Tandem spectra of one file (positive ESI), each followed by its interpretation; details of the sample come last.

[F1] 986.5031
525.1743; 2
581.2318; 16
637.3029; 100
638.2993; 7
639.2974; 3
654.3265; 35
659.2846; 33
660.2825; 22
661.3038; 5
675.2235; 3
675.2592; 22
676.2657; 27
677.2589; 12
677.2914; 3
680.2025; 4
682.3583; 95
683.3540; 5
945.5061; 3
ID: No annotation. RT = 2.7 min

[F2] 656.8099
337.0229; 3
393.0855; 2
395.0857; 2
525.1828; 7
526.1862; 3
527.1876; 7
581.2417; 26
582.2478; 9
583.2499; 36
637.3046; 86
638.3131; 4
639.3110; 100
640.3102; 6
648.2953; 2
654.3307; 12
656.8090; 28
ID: No annotation. RT = 2.6 min

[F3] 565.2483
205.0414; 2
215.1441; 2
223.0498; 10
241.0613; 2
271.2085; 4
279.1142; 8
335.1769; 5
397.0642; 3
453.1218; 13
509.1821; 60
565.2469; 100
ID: Not annotated. RT = 4.7 min

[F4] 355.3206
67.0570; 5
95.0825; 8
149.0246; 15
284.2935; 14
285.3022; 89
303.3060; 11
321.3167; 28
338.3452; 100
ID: Unknown. RT = 5.0 min

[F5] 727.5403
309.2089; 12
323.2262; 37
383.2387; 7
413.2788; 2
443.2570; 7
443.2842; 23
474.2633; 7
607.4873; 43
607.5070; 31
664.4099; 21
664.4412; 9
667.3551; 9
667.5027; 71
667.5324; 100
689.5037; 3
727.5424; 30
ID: No annotation. RT = 3.3 min

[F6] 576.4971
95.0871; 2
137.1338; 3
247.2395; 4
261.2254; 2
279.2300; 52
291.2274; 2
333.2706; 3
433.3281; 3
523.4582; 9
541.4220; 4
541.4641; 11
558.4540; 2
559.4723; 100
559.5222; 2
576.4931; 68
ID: Unknown. RT = 4.0 min

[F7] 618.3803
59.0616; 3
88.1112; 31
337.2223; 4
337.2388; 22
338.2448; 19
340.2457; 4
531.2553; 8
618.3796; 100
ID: No confident match or formula. RT = 3.1 min

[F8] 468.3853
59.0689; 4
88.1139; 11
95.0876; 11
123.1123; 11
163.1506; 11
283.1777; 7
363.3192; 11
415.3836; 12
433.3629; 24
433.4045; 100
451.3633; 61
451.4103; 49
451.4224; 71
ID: No annotation. RT = 5.0 min

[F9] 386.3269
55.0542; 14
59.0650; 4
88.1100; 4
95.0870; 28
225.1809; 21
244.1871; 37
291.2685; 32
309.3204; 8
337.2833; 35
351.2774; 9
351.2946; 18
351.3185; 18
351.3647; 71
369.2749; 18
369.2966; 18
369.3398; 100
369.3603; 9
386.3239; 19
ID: Not annotated. RT = 3.1 min

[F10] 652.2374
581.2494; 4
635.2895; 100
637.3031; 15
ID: No confident match or formula. RT = 2.7 min

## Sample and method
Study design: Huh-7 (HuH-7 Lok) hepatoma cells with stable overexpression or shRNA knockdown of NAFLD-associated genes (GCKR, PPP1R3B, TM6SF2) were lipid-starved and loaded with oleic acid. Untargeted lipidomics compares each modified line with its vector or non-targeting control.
Run details: run type: pooled QC; method: positive mode QTOF lipidomics
Dataset: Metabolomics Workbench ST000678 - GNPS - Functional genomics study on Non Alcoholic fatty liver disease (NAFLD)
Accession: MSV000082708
